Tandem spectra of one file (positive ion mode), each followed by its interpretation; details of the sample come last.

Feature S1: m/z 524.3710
86.0965;36 <C5H12N+>
104.1071;95 <C5H14NO+>
106.0652;13 <C7H8N+>
114.0374;10
124.9999;17 <C2H6O4P+>
160.0428;19
184.0735;100 <C5H15NO4P+>
506.3605;9 <C26H53NO6P+>
524.3715;22 <C26H55NO7P+ precursor>
ID: [M+H]+ of LPC 18:0, C26H54NO7P (rule-based lipid annotation). It comes off at 11.9 min.

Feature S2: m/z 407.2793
79.0544;33 <C6H7+>
81.0700;79 <C6H9+>
83.0856;16 <C6H11+>
93.0699;25 <C7H9+>
95.0492;39 <C6H7O+>
95.0856;100 <C7H11+>
105.0699;13 <C8H9+>
107.0856;16 <C8H11+>
109.1012;44 <C8H13+>
121.1012;17 <C9H13+>
123.1168;16 <C9H15+>
135.1168;17 <C10H15+>
139.0390;17 <C7H7O3+>
195.0653;33 <C10H11O4+>
213.0759;16 <C10H13O5+>
371.2584;22 <C24H35O3+>
389.2692;18 <C24H37O4+>
407.2797;27 <C24H39O5+ precursor>
ID: Best ion formula, uncertain: C24H39O5+. (p = 0.78). It comes off at 11.9 min.

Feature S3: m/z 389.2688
79.0545;33 <C6H7+>
81.0701;84 <C6H9+>
91.0543;26 <C7H7+>
93.0699;38 <C7H9+>
95.0492;20 <C6H7O+>
95.0856;100 <C7H11+>
105.0699;25 <C8H9+>
107.0855;27 <C8H11+>
109.1012;47 <C8H13+>
119.0856;22 <C9H11+>
121.1012;26 <C9H13+>
131.0856;20 <C10H11+>
135.1168;25 <C10H15+>
145.1013;20 <C11H13+>
343.2638;30 <C23H35O2+>
353.2478;21 <C24H33O2+>
371.2583;35 <C24H35O3+>
389.2692;50 <C24H37O4+ precursor>
ID: Ion formula C24H37O4+; adduct and structure open. (p = 1.00) May be an in-source fragment of S2. It comes off at 11.9 min.

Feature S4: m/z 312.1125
167.0605;19 <C11H7N2+>
185.0711;100 <C11H9N2O+>
213.0660;27
294.3150;9
312.1127;47 <C20H14N3O+ precursor>
ID: C20H14N3O+; most likely C20H13N3O as [M+H]+. No structure assigned. (p = 0.99). It comes off at 12.0 min.
Structure candidates for C20H13N3O [M+H]+, most likely first: (1H-Indol-3-yl)(9H-pyrido[3,4-b]indol-1-yl)methanone, O=C(c1c[nH]c2ccccc12)c1nccc2c1[nH]c1ccccc12 0.16; Marinoquinoline F, O=C(c1c[nH]c2ccccc12)c1nc2ccccc2c2cc[nH]c12 0.10; something else 0.74

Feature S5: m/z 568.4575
81.0701;26 <C6H9+>
84.0809;13 <C5H10N+>
95.0856;6 <C7H11+>
102.0914;54 <C5H12NO+>
123.1168;38 <C9H15+>
128.1071;3
311.2938;69 <C20H39O2+>
368.3527;100 <C23H46NO2+>
394.3675;4
568.4577;69 <C33H62NO6+ precursor>
ID: Ion formula C33H62NO6+; adduct and structure open. Likely class: Fatty Acyls. (p = 0.99). It comes off at 12.0 min.

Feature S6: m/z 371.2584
79.0545;31 <C6H7+>
81.0701;100 <C6H9+>
91.0540;37 <C7H7+>
93.0700;37 <C7H9+>
95.0856;99 <C7H11+>
105.0700;37 <C8H9+>
107.0856;30 <C8H11+>
109.1013;59 <C8H13+>
119.0857;27 <C9H11+>
121.1011;35 <C9H13+>
131.0855;25 <C10H11+>
133.1015;27 <C10H13+>
135.1170;24 <C10H15+>
145.1012;26 <C11H13+>
179.0705;20 <C10H11O3+>
325.2535;20 <C23H33O+>
353.2479;41 <C24H33O2+>
371.2581;100 <C24H35O3+ precursor>
ID: Ion formula C24H35O3+; adduct and structure open. (p = 0.96) May be an in-source fragment of S2. It comes off at 12.0 min.

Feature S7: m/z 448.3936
152.1434;1 <C10H18N+>
235.1484;1
254.1906;2 <C18H24N+>
269.2135;4 <C19H27N+•>
280.2061;1 <C20H26N+>
282.2210;1
296.2364;1 <C21H30N+>
308.2366;22 <C22H30N+>
322.2518;2 <C23H32N+>
323.2605;11 <C23H33N+•>
448.3940;100 <C32H50N+ precursor>
ID: Formula only (level 4): ion C32H50N+; adduct uncertain. It comes off at 12.0 min.

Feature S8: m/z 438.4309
70.0655;5 <C4H8N+>
79.0545;3
81.0700;3
83.0857;6 <C6H11+>
97.1012;5 <C7H13+>
100.0758;9 <C5H10NO+>
107.0857;4
124.1122;8 <C8H14N+>
142.1228;43 <C8H16NO+>
168.1384;17 <C10H18NO+>
402.4099;8 <C28H52N+>
420.4203;100 <C28H54NO+>
438.4307;72 <C28H56NO2+ precursor>
ID: Ion formula C28H56NO2+; adduct and structure open. (p = 0.91). It comes off at 12.0 min.

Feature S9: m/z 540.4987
83.0856;3
84.0811;6 <C5H10N+>
89.0599;6
97.1012;3
98.0964;20 <C6H12N+>
106.0652;61 <C7H8N+>
112.1124;6 <C7H14N+>
114.0371;30
118.0653;4
123.0416;4
160.0428;52
308.3307;38 <C21H42N+>
326.3417;100 <C21H44NO+>
333.0905;3
540.4989;64 <C33H66NO4+ precursor>
ID: Ion formula C33H66NO4+; adduct and structure open. (p = 0.97). It comes off at 12.0 min.

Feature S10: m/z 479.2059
81.0701;59 <C6H9+>
95.0857;26 <C7H11+>
109.1011;21 <C8H13+>
123.1169;82 <C9H15+>
151.1120;23 <C10H15O+>
281.0800;16 <C17H13O4+>
309.0752;45 <C18H13O5+>
311.0909;24 <C18H15O5+>
325.0703;31 <C18H13O6+>
339.0863;21 <C19H15O6+>
347.0917;31 <C21H15O5+>
351.1240;26 <C21H19O5+>
365.1022;30 <C21H17O6+>
408.1928;19 <C25H28O5+•>
419.1863;52 <C26H27O5+>
436.1883;100 <C26H28O6+•>
461.1962;74 <C28H29O6+>
479.2020;43 <C28H31O7+ precursor>
ID: Ion formula C28H31O7+; adduct and structure open. (p = 0.96). It comes off at 12.0 min.

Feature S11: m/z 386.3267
81.0701;11 <C6H9+>
83.0857;12 <C6H11+>
95.0856;15 <C7H11+>
97.1012;12 <C7H13+>
107.0856;4 <C8H11+>
109.1012;11 <C8H13+>
111.1169;6 <C8H15+>
121.1013;4
123.1171;5 <C9H15+>
135.1172;3
273.2567;4 <C20H33+>
280.2994;3
290.2835;4 <C20H36N+>
291.2674;8 <C20H35O+>
308.2943;37 <C20H38NO+>
326.3054;23 <C20H40NO2+>
350.3059;6 <C22H40NO2+>
368.3163;100 <C22H42NO3+>
ID: Ion formula C22H44NO4+; adduct and structure open. (p = 1.00). It comes off at 12.1 min.

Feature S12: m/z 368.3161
81.0700;12 <C6H9+>
83.0857;13 <C6H11+>
93.0700;3 <C7H9+>
95.0855;14 <C7H11+>
97.1012;13 <C7H13+>
100.1121;4 <C6H14N+>
107.0855;4 <C8H11+>
109.1013;9 <C8H13+>
111.1169;5 <C8H15+>
121.1011;4 <C9H13+>
123.1165;5 <C9H15+>
273.2571;3 <C20H33+>
290.2835;3 <C20H36N+>
291.2675;5 <C20H35O+>
308.2943;19 <C20H38NO+>
326.3051;11 <C20H40NO2+>
350.3050;5 <C22H40NO2+>
368.3161;100 <C22H42NO3+ precursor>
ID: Ion formula C22H42NO3+; adduct and structure open. (p = 1.00) Possibly an in-source product of S11. It comes off at 12.1 min.

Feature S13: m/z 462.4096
166.1591;1 <C11H20N+>
209.1328;1
235.1479;1
268.2060;2 <C19H26N+>
280.2043;1
283.2290;4 <C20H29N+•>
310.2525;1
322.2527;21 <C23H32N+>
336.2681;2 <C24H34N+>
337.2763;11 <C24H35N+•>
462.4096;100 <C33H52N+ precursor>
ID: Best ion formula, uncertain: C33H52N+. (p = 0.60). It comes off at 12.2 min.

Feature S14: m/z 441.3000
81.0701;13 <C6H9+>
93.0700;12 <C7H9+>
95.0856;22 <C7H11+>
97.0648;35 <C6H9O+>
105.0699;18 <C8H9+>
107.0856;67 <C8H11+>
109.1013;25 <C8H13+>
119.0856;18 <C9H11+>
121.1012;10 <C9H13+>
131.0856;9 <C10H11+>
133.1012;10 <C10H13+>
145.1014;11 <C11H13+>
161.0961;10 <C11H13O+>
173.0962;12 <C12H13O+>
175.1119;58 <C12H15O+>
269.1898;12 <C19H25O+>
423.2895;50 <C28H39O3+>
441.2999;100 <C28H41O4+ precursor>
ID: C28H41O4+; most likely C28H40O4 as [M+H]+. No structure assigned. (p = 0.93). It comes off at 12.2 min.
Structure candidates for C28H40O4 [M+H]+, most likely first: CC1=C(C)C(=O)OC(C(C)C2CCC3C4CCC5(O)CC=CC(=O)C5(C)C4CCC23C)C1 0.24; CC1=C(C)C(=O)OC(C(C)C2CCC3C4C(O)CC5=CC(=O)CCC5(C)C4CCC23C)C1 (in silico) 0.03; something else 0.73

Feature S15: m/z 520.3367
81.0701;4
86.0966;33 <C5H12N+>
95.0856;3
104.1070;97 <C5H14NO+>
124.9999;16 <C2H6O4P+>
184.0735;100 <C5H15NO4P+>
335.2585;5 <C21H35O3+>
433.2922;9
502.3299;9 <C26H49NO6P+>
520.3410;21 <C26H51NO7P+ precursor>
ID: C26H51NO7P+; most likely C26H50NO7P as [M+H]+. No structure assigned. Likely class: Glycerophospholipids. (p = 0.96). It comes off at 12.2 min.

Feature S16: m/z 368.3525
70.0655;16 <C4H8N+>
83.0857;5 <C6H11+>
97.1013;5 <C7H13+>
112.1120;3
227.0818;16
255.0764;11
322.1552;3
322.3467;38 <C22H44N+>
340.3578;100 <C22H46NO+>
368.3530;21 <C23H46NO2+ precursor>
ID: Ion formula C23H46NO2+; adduct and structure open. Likely class: Carboxylic acids and derivatives. (p = 1.00). It comes off at 12.2 min.

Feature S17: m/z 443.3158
81.0701;16 <C6H9+>
93.0700;14 <C7H9+>
95.0856;22 <C7H11+>
105.0699;13 <C8H9+>
106.0652;15
107.0856;18 <C8H11+>
109.1013;20 <C8H13+>
114.0373;13
119.0857;12 <C9H11+>
121.1014;12 <C9H13+>
133.1011;14 <C10H13+>
135.1166;11 <C10H15+>
147.1166;13 <C11H15+>
160.0427;19
175.1118;55 <C12H15O+>
407.2944;13 <C28H39O2+>
425.3055;41 <C28H41O3+>
443.3158;100 <C28H43O4+ precursor>
ID: C28H43O4+; most likely C28H42O4 as [M+H]+. No structure assigned. Likely class: Steroids and steroid derivatives. (p = 0.81). It comes off at 12.3 min.

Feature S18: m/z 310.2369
79.0547;21 <C6H7+>
81.0700;54 <C6H9+>
83.0856;35 <C6H11+>
93.0699;29 <C7H9+>
94.0651;15 <C6H8N+>
95.0856;26 <C7H11+>
107.0856;15 <C8H11+>
111.0805;15 <C7H11O+>
117.0699;23 <C9H9+>
119.0857;15 <C9H11+>
150.1279;100 <C10H16N+>
159.1169;20 <C12H15+>
176.1430;28 <C12H18N+>
204.1380;22
222.1491;42 <C13H20NO2+>
274.2164;14 <C18H28NO+>
292.2269;97 <C18H30NO2+>
310.2377;16 <C18H32NO3+ precursor>
ID: C18H32NO3+; most likely C18H31NO3 as [M+H]+. No structure assigned. (p = 0.84). It comes off at 12.4 min.
Structure candidates for C18H31NO3 [M+H]+, most likely first: 8-(3-hydroxyimino-2-pentylcyclopenten-1-yl)octanoic acid, CCCCCC1=C(CCCCCCCC(=O)O)CCC1=NO 0.31; something else 0.69

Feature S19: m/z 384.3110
70.0656;4 <C4H8N+>
81.0701;15 <C6H9+>
83.0857;5 <C6H11+>
86.0966;9 <C5H12N+>
95.0857;18 <C7H11+>
107.0856;5 <C8H11+>
109.1013;13 <C8H13+>
110.0601;5 <C6H8NO+>
123.1168;5 <C9H15+>
132.1018;7 <C6H14NO2+>
288.2682;5 <C20H34N+>
304.2634;8 <C20H34NO+>
306.2791;30 <C20H36NO+>
320.2950;6 <C21H38NO+>
324.2898;29 <C20H38NO2+>
330.2795;13 <C22H36NO+>
348.2903;63 <C22H38NO2+>
366.3006;100 <C22H40NO3+>
ID: Ion formula C22H42NO4+; adduct and structure open. (p = 1.00). It comes off at 12.4 min.

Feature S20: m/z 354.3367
70.0654;6 <C4H8N+>
81.0701;18 <C6H9+>
83.0857;18 <C6H11+>
95.0856;21 <C7H11+>
97.1013;18 <C7H13+>
103.0756;9 <C5H11O2+>
109.1014;10 <C8H13+>
111.1169;5 <C8H15+>
123.1172;6 <C9H15+>
141.0660;5
169.0613;13
224.2376;6 <C15H30N+>
294.3152;100 <C20H40N+>
312.3253;16 <C20H42NO+>
326.3423;13 <C21H44NO+>
336.3262;37 <C22H42NO+>
337.1778;11
354.3371;87 <C22H44NO2+ precursor>
ID: Ion formula C22H44NO2+; adduct and structure open. (p = 0.99). It comes off at 12.4 min.

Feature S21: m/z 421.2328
81.0701;2 <C6H9+>
95.0856;1 <C7H11+>
109.1011;2 <C8H13+>
121.1012;1 <C9H13+>
123.0807;1
141.0884;1 <C6H14NaO2+>
146.9818;23 <C2H5NaO4P+>
153.0544;1 <C8H9O3+>
167.0707;2 <C9H11O3+>
203.0446;4 <C6H13NaO4P+>
221.0554;8 <C6H15NaO5P+>
321.1437;24 <C12H27NaO6P+>
403.2845;1
421.2326;100 <C18H39NaO7P+ precursor>
ID: C18H39NaO7P+; most likely C18H39O7P as [M+Na]+. No structure assigned. Likely class: Organic phosphoric acids and derivatives. (p = 0.98). It comes off at 12.4 min.
Structure candidates for C18H39O7P [M+Na]+, most likely first: Tri(butoxyethyl)phosphate, CCCCOCCOP(=O)(OCCOCCCC)OCCOCCCC 0.17; something else 0.83

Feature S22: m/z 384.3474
70.0655;29 <C4H8N+>
81.0701;14 <C6H9+>
83.0856;10 <C6H11+>
90.0550;32 <C3H8NO2+>
95.0856;13 <C7H11+>
97.1014;9 <C7H13+>
102.0549;3 <C4H8NO2+>
109.1012;8 <C8H13+>
112.1121;3
116.0706;19 <C5H10NO2+>
123.0419;3
123.1169;3 <C9H15+>
320.3311;29 <C22H42N+>
338.3422;19 <C22H44NO+>
366.3372;65 <C23H44NO2+>
384.3474;100 <C23H46NO3+ precursor>
ID: C23H46NO3+; most likely C23H45NO3 as [M+H]+. No structure assigned. Likely class: Carboxylic acids and derivatives. (p = 0.97). It comes off at 12.6 min.

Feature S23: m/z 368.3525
70.0655;20 <C4H8N+>
71.0859;4
83.0857;6 <C6H11+>
97.1012;5 <C7H13+>
112.1121;4
322.3468;39 <C22H44N+>
340.3578;100 <C22H46NO+>
368.3530;15 <C23H46NO2+ precursor>
ID: Ion formula C23H46NO2+; adduct and structure open. Likely class: Carboxylic acids and derivatives. (p = 1.00). It comes off at 12.6 min.

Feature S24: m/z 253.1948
81.0700;13 <C6H9+>
93.0699;10 <C7H9+>
95.0855;13 <C7H11+>
105.0699;10 <C8H9+>
107.0855;11 <C8H11+>
121.1012;7 <C9H13+>
129.0698;6 <C10H9+>
131.0856;10 <C10H11+>
133.1013;8 <C10H13+>
143.0856;20 <C11H11+>
145.1012;28 <C11H13+>
157.1013;22 <C12H13+>
159.1169;23 <C12H15+>
171.1169;15 <C13H15+>
183.1170;8 <C14H15+>
197.1325;20 <C15H17+>
211.1485;7 <C16H19+>
253.1951;100 <C19H25+ precursor>
ID: Ion formula C19H25+; adduct and structure open. (p = 1.00). It comes off at 12.6 min.

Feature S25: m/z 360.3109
79.0544;8 <C6H7+>
81.0701;9 <C6H9+>
82.0654;9 <C5H8N+>
83.0858;6 <C6H11+>
86.0601;17 <C4H8NO+>
93.0699;9 <C7H9+>
95.0855;11 <C7H11+>
102.0549;17 <C4H8NO2+>
107.0857;6 <C8H11+>
121.1011;7 <C9H13+>
252.2688;7 <C17H34N+>
264.2684;72 <C18H34N+>
265.2523;25 <C18H33O+>
282.2788;100 <C18H36NO+>
300.2891;15 <C18H38NO2+>
306.2785;8 <C20H36NO+>
324.2896;24 <C20H38NO2+>
342.3005;92 <C20H40NO3+>
ID: Cer 20:0;O3, C20H41NO4, [M+H]+ (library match). Class: ceramide. It comes off at 12.7 min.

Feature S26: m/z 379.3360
81.0700;55 <C6H9+>
83.0857;90 <C6H11+>
93.0699;26 <C7H9+>
95.0855;44 <C7H11+>
105.0699;33 <C8H9+>
107.0855;36 <C8H11+>
109.1012;33 <C8H13+>
119.0856;23 <C9H11+>
121.1012;27 <C9H13+>
125.1325;31 <C9H17+>
131.0856;28 <C10H11+>
133.1011;29 <C10H13+>
145.1012;75 <C11H13+>
147.1169;26 <C11H15+>
159.1169;64 <C12H15+>
199.1481;25 <C15H19+>
253.1949;32 <C19H25+>
379.3358;100 <C28H43+ precursor>
ID: Ion formula C28H43+; adduct and structure open. Likely class: Steroids and steroid derivatives. (p = 0.92). It comes off at 12.8 min.

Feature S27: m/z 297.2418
71.0859;19 <C5H11+>
79.0544;25 <C6H7+>
81.0701;97 <C6H9+>
83.0857;59 <C6H11+>
93.0699;41 <C7H9+>
95.0856;100 <C7H11+>
97.1012;16 <C7H13+>
99.0804;16 <C6H11O+>
107.0855;36 <C8H11+>
109.1012;44 <C8H13+>
121.1012;38 <C9H13+>
123.1167;19 <C9H15+>
135.1169;33 <C10H15+>
147.1169;16 <C11H15+>
149.1326;30 <C11H17+>
243.2105;19 <C18H27+>
261.2213;31 <C18H29O+>
279.2315;77 <C18H31O2+>
ID: Ion formula C18H33O3+; adduct and structure open. (p = 1.00). It comes off at 12.9 min.

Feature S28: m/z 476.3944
70.0654;4 <C4H8N+>
74.0241;2 <C2H4NO2+>
81.0338;2 <C5H5O+>
83.0857;3 <C6H11+>
88.0394;4 <C3H6NO2+>
97.1015;2 <C7H13+>
98.0601;8 <C5H8NO+>
99.0441;14 <C5H7O2+>
102.0550;5 <C4H8NO2+>
116.0707;5 <C5H10NO2+>
117.0547;13 <C5H9O3+>
134.0812;5 <C5H12NO3+>
180.0870;7 <C6H14NO5+>
296.3304;21 <C20H42N+>
314.3415;7 <C20H44NO+>
440.3739;7 <C26H50NO4+>
458.3840;15 <C26H52NO5+>
476.3947;100 <C26H54NO6+ precursor>
ID: Best ion formula, uncertain: C26H54NO6+. (p = 0.88). It comes off at 12.9 min.

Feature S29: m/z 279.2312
71.0858;32 <C5H11+>
79.0544;18 <C6H7+>
81.0700;100 <C6H9+>
83.0857;15 <C6H11+>
91.0542;15 <C7H7+>
93.0699;26 <C7H9+>
95.0855;92 <C7H11+>
99.0804;33 <C6H11O+>
105.0699;15 <C8H9+>
107.0855;23 <C8H11+>
109.1012;43 <C8H13+>
121.1012;22 <C9H13+>
123.1167;15 <C9H15+>
135.1168;18 <C10H15+>
147.1168;32 <C11H15+>
165.1276;16 <C11H17O+>
261.2210;20 <C18H29O+>
279.2312;80 <C18H31O2+ precursor>
ID: Ion formula C18H31O2+; adduct and structure open. (p = 1.00). It comes off at 12.9 min.

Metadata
Sample origin: Penicillium
Acquired on: Q Exactive
This injection: extract: methanol-water (1:1); method: Scherzo column, positive ESI, Q Exactive; time: 1 month; material: fungal Mycelia
Study: Tomato Endophyte Positive Mode
